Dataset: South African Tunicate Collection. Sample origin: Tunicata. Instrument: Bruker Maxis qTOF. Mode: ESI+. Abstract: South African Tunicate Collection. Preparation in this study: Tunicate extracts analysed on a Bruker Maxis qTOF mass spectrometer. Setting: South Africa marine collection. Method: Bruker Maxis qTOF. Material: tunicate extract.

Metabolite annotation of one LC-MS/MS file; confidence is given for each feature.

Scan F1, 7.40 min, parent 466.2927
MAJOR, > 20 % at m/z 325.274 [C20H37O3+],326.275,448.280 [C22H43NO6P+ (H2O lost)],466.295 [precursor].
MINOR, ≤ 20 % at m/z 209.191 [C14H25O+],231.171,245.120,294.279 [C19H36NO+],295.286,449.286.
What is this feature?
Level 3: LPE 17:1 | C22H44NO7P | [M+H]+. Double-bond position and branching are not determined.

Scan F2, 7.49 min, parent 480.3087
MAJOR, > 20 % at m/z 339.289 [C21H39O3+],340.289.
MINOR, ≤ 20 % at m/z 153.114,155.106 [C9H15O2+],245.112,247.135,249.176,269.215,271.166 [C11H28O5P+],281.259.
What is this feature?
LPE 18:1, C23H46NO7P, [M+H]+; lysophosphatidylethanolamine by its class-specific fragments.

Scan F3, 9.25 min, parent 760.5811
MAJOR, > 20 % at m/z 184.074 [C5H15NO4P+],760.586 [precursor].
MINOR, ≤ 20 % at m/z 185.073,204.090,292.243,337.105,370.300,575.535,577.532,742.581 [C42H81NO7P+ (H2O lost)].
Identity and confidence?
Level 3: PC 34:1 | C42H82NO8P | [M+H]+.

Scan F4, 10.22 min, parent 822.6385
MAJOR, > 20 % at m/z 184.074 [C5H15NO4P+].
MINOR, ≤ 20 % at m/z 137.128,185.081 [C9H13O4+],378.334 [C24H44NO2+],511.333,580.000,819.545,819.592,819.661,822.642 [precursor].
What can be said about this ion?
Level 3: PC O-40:5 | C48H88NO7P | [M+H]+. Sum composition; the individual chains are not resolved.

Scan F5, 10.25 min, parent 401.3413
MAJOR, > 20 % at m/z 401.343 [precursor].
MINOR, ≤ 20 % at m/z 95.084,135.116 [C10H15+],147.080 [C10H11O+],147.118 [C11H15+],157.103 [C12H13+],159.116 [C12H15+],175.113 [C12H15O+],229.159 [C16H21O+],383.332 [C27H43O+ (H2O lost)].
Identity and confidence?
The ion is best explained as C27H45O2+.

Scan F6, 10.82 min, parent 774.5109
MAJOR, > 20 % at m/z 184.074 [C5H15NO4P+],334.163,772.500,774.510 [precursor].
MINOR, ≤ 20 % at m/z 168.081 [C12H10N+],260.165 [C16H22NO2+],295.121,589.548,592.572,714.486 [C42H69NO6P+ (C2H4O2 lost)].
What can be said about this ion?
PC 36:8, C44H72NO8P, [M+H]+; phosphatidylcholine by its class-specific fragments.

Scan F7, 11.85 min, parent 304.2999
MAJOR, > 20 % at m/z 304.301 [precursor].
MINOR, ≤ 20 % at m/z 91.054 [C7H7+],212.238 [C14H30N+ (C7H8 lost)],213.249,302.771.
Identity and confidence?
Composition C21H38N+; not identified further. Likely class: Benzene and substituted derivatives.

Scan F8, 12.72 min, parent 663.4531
MAJOR, > 20 % at m/z 383.142 [C22H24O4P+],439.205 [C26H32O4P+],495.268 [C30H40O4P+],496.270,607.393 [C38H56O4P+ (C4H8 lost)],663.454 [precursor].
MINOR, ≤ 20 % at m/z 384.147,440.209,551.333 [C34H48O4P+],608.400.
Identity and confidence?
Putatively Tris(2,4-di-tert-butylphenyl)phosphate (C42H63O4P, [M+H]+): CC(C)(C)c1ccc(OP(=O)(Oc2ccc(C(C)(C)C)cc2C(C)(C)C)Oc2ccc(C(C)(C)C)cc2C(C)(C)C)c(C(C)(C)C)c1. (Organic phosphoric acids and derivatives)
